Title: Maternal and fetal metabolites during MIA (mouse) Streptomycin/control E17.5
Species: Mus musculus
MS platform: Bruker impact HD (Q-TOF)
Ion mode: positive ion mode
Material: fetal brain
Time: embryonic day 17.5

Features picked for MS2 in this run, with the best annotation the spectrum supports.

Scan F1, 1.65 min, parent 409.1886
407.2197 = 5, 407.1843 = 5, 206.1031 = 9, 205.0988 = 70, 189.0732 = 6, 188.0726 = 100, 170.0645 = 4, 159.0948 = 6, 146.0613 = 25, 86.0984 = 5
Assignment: Ion formula C22H25N4O4+; adduct and structure open. Class: Indoles and derivatives.
Fragment ions: 86.0984 C5H12N+; 146.0613 C9H8NO+; 188.0726 C11H10NO2+; 205.0988 C11H13N2O2+

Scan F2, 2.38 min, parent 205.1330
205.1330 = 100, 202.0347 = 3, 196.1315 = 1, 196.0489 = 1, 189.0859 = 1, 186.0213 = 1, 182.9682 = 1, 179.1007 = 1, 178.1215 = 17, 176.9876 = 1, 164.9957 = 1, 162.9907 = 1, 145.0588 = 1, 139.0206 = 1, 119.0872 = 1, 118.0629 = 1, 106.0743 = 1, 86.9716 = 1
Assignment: Likely formula C10H18N2O ([M+Na]+, ion C10H18N2NaO+). This ion alone may not settle the call.
Fragment ions: 118.0629 C6H9NNa+ loss of C4H9NO; 119.0872 C9H11+ loss of CH7N2NaO; 178.1215 C9H17NNaO+ loss of HCN; 205.1330 C10H18N2NaO+ precursor

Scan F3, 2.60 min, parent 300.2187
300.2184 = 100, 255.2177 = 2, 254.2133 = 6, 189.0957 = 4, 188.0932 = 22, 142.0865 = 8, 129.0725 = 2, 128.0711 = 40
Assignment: Likely formula C16H29NO4 ([M+H]+, ion C16H30NO4+). Class: Carboxylic acids and derivatives.
Fragment ions: 128.0711 C6H10NO2+; 142.0865 C7H12NO2+; 188.0932 C8H14NO4+; 254.2133 C15H28NO2+ loss of CH2O2; 300.2184 C16H30NO4+ precursor
Candidates for C16H29NO4 [M+H]+, with the chance of each: 4-(2-ethylhexoxy)-4-oxo-2-pyrrolidin-1-ylbutanoic acid, CCCCC(CC)COC(=O)CC(C(=O)O)N1CCCC1, p=0.22; CCCCC(CC)COC(=O)CCN1CCCC1C(=O)O (in silico), p=0.08; other, p=0.70

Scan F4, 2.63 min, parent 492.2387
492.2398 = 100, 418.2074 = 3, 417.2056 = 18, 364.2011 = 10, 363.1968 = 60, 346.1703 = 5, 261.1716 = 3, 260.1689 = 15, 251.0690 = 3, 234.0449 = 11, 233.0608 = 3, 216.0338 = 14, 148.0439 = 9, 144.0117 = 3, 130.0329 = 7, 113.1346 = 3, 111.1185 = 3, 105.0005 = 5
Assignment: Likely formula C21H37N3O8S ([M+H]+, ion C21H38N3O8S+). Class: Carboxylic acids and derivatives.
Fragment ions: 105.0005 C3H5O2S+; 111.1185 C8H15+; 113.1346 C8H17+; 130.0329 C5H8NOS+; 144.0117 C5H6NO2S+; 148.0439 C5H10NO2S+; 216.0338 C8H10NO4S+; 234.0449 C8H12NO5S+; 251.0690 C11H11N2O5+; 363.1968 C16H31N2O5S+; 417.2056 C19H33N2O6S+ loss of C2H5NO2; 492.2398 C21H38N3O8S+ precursor

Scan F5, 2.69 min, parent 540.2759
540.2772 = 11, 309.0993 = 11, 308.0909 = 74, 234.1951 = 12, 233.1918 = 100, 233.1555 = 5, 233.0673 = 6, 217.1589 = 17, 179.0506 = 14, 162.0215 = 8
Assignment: Likely formula C26H41N3O7S ([M+H]+, ion C26H42N3O7S+). Class: Carboxylic acids and derivatives.
Fragment ions: 233.0673 C9H13O7+; 233.1555 C15H21O2+; 233.1918 C16H25O+; 309.0993 C15H17O7+; 540.2772 C26H42N3O7S+ precursor

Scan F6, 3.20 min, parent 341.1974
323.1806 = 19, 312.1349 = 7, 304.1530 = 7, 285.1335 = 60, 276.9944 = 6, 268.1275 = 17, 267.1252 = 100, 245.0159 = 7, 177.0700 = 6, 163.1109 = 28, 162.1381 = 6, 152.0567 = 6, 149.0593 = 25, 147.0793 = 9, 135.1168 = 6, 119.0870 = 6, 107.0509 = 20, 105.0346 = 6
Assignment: Likely formula C18H28O6 ([M+H]+, ion C18H29O6+).
Fragment ions: 105.0346 C7H5O+; 107.0509 C7H7O+; 119.0870 C9H11+; 135.1168 C10H15+; 149.0593 C9H9O2+; 177.0700 C14H9+; 267.1252 C14H19O5+ loss of C4H10O; 285.1335 C14H21O6+ loss of C4H8
Candidates for C18H28O6 [M+H]+, with the chance of each: CC(C)(C)c1cc(CCC(=O)OCC(CO)(CO)CO)ccc1O (in silico), p=0.21; other, p=0.79

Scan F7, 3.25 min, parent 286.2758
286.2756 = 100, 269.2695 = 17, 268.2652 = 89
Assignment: Likely formula C17H35NO2 ([M+H]+, ion C17H36NO2+).
Fragment ions: 268.2652 C17H34NO+ loss of H2O; 286.2756 C17H36NO2+ precursor

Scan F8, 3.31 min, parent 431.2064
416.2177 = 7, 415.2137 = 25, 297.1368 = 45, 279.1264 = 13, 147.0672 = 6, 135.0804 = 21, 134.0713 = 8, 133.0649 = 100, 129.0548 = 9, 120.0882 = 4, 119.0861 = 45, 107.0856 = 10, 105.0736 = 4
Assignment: Likely formula C24H30O7 ([M+H]+, ion C24H31O7+).
Fragment ions: 107.0856 C8H11+; 119.0861 C9H11+; 129.0548 C6H9O3+; 133.0649 C9H9O+; 135.0804 C9H11O+; 147.0672 C6H11O4+; 279.1264 C15H19O5+; 297.1368 C15H21O6+
